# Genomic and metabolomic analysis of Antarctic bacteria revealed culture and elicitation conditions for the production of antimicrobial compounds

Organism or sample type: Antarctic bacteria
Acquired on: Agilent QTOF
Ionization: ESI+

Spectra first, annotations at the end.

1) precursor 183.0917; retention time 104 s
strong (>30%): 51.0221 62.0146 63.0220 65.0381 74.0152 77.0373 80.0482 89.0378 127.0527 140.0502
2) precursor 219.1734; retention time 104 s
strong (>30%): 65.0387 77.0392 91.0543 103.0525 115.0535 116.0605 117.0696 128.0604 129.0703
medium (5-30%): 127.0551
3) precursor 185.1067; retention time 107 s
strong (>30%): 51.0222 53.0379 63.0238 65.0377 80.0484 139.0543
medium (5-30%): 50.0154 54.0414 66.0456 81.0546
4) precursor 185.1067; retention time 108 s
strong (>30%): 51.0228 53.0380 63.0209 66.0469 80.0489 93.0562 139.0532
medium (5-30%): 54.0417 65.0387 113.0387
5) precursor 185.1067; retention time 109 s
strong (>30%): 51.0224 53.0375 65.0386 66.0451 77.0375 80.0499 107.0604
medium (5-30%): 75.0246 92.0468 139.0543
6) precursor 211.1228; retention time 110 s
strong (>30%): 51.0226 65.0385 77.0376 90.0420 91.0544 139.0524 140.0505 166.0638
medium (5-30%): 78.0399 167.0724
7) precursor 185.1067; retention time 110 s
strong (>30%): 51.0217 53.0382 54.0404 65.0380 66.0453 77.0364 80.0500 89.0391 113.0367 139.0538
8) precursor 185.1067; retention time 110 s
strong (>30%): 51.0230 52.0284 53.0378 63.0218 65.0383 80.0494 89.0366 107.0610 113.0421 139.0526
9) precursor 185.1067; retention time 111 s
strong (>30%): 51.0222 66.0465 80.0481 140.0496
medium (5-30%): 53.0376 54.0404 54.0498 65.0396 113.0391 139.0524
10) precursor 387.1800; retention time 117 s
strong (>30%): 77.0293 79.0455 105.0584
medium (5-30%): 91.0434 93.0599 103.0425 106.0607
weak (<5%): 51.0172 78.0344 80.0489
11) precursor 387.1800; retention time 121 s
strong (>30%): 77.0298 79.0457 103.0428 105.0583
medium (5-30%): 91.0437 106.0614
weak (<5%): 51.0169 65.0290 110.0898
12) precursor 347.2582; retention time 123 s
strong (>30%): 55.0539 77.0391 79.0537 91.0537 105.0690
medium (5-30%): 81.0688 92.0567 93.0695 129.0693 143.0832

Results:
1 (183.0917): Ion C12H11N2+, likely [M+H]+ of C12H10N2; structure open.
Fragment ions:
  51.0221 = C4H3+
  63.0220 = C5H3+
  65.0381 = C5H5+
  77.0373 = C6H5+
  80.0482 = C5H6N+
  89.0378 = C7H5+ (loss of C5H6N2)
  127.0527 = C10H7+ (loss of C2H4N2)
  140.0502 = C10H6N+ (loss of C2H5N)
Candidates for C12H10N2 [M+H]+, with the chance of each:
  0.07 5,10-dihydrophenazine, c1ccc2c(c1)Nc1ccccc1N2
  0.05 9H-carbazol-3-amine, Nc1ccc2[nH]c3ccccc3c2c1
  0.88 none of these
2 (219.1734): Ion formula C15H23O+; adduct and structure open.
Fragment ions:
  65.0387 = C5H5+
  77.0392 = C6H5+
  91.0543 = C7H7+
  103.0525 = C8H7+
  115.0535 = C9H7+
  117.0696 = C9H9+
3 (185.1067): Ion C12H13N2+, likely [M+H]+ of C12H12N2; structure open.
Fragment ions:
  51.0222 = C4H3+
  53.0379 = C4H5+
  63.0238 = C5H3+
  65.0377 = C5H5+
  80.0484 = C5H6N+
  139.0543 = C11H7+ (loss of CH6N2)
4 (185.1067): Ion C12H13N2+, likely [M+H]+ of C12H12N2; structure open.
Fragment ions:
  51.0228 = C4H3+
  53.0380 = C4H5+
  65.0387 = C5H5+
  80.0489 = C5H6N+
  113.0387 = C9H5+ (loss of C3H8N2)
  139.0532 = C11H7+ (loss of CH6N2)
5 (185.1067): Ion C12H13N2+, likely [M+H]+ of C12H12N2; structure open.
Fragment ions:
  51.0224 = C4H3+
  53.0375 = C4H5+
  65.0386 = C5H5+
  77.0375 = C6H5+
  80.0499 = C5H6N+
  107.0604 = C6H7N2+ (loss of C6H6)
  139.0543 = C11H7+ (loss of CH6N2)
6 (211.1228): Ion C14H15N2+, likely [M+H]+ of C14H14N2; structure open.
Fragment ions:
  51.0226 = C4H3+
  65.0385 = C5H5+
  77.0376 = C6H5+
  91.0544 = C7H7+
  139.0524 = C11H7+ (loss of C3H8N2)
  140.0505 = C10H6N+ (loss of C4H9N)
  166.0638 = C12H8N+ (loss of C2H7N)
Candidates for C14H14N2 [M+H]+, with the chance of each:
  0.07 N,N-diphenylaziridin-1-amine, c1ccc(N(c2ccccc2)N2CC2)cc1
  0.05 2-ethenyl-1,1-diphenylhydrazine, C=CNN(c1ccccc1)c1ccccc1
  0.88 none of these
7 (185.1067): Ion C12H13N2+, likely [M+H]+ of C12H12N2; structure open.
Fragment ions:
  51.0217 = C4H3+
  53.0382 = C4H5+
  65.0380 = C5H5+
  80.0500 = C5H6N+
  89.0391 = C7H5+ (loss of C5H8N2)
  113.0367 = C9H5+ (loss of C3H8N2)
  139.0538 = C11H7+ (loss of CH6N2)
8 (185.1067): Ion C12H13N2+, likely [M+H]+ of C12H12N2; structure open.
Fragment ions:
  51.0230 = C4H3+
  53.0378 = C4H5+
  63.0218 = C5H3+
  65.0383 = C5H5+
  80.0494 = C5H6N+
  107.0610 = C6H7N2+ (loss of C6H6)
  139.0526 = C11H7+ (loss of CH6N2)
9 (185.1067): Ion C12H13N2+, likely [M+H]+ of C12H12N2; structure open.
Fragment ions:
  51.0222 = C4H3+
  53.0376 = C4H5+
  65.0396 = C5H5+
  80.0481 = C5H6N+
  113.0391 = C9H5+ (loss of C3H8N2)
  139.0524 = C11H7+ (loss of CH6N2)
  140.0496 = C10H6N+ (loss of C2H7N)
10 (387.1800): No confident match or formula.
11 (387.1800): Not annotated.
12 (347.2582): Ion formula C22H35O3+; adduct and structure open.
Fragment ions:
  55.0539 = C4H7+
  77.0391 = C6H5+
  79.0537 = C6H7+
  81.0688 = C6H9+
  91.0537 = C7H7+
  93.0695 = C7H9+
  105.0690 = C8H9+
  129.0693 = C10H9+
Candidates, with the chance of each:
  0.14 15(R)-15-methyl Prostaglandin F2-alpha methyl ester, CCCCCC(C)(O)C=CC1C(O)CC(O)C1CC=CCCCC(=O)OC as [M+H-2H2O]+
  0.04 Carbaprostacyclin methyl ester, CCCCCC(O)C=CC1C(O)CC2CC(=CCCCC(=O)OC)CC21 as [M+H-H2O]+
  0.82 none of these
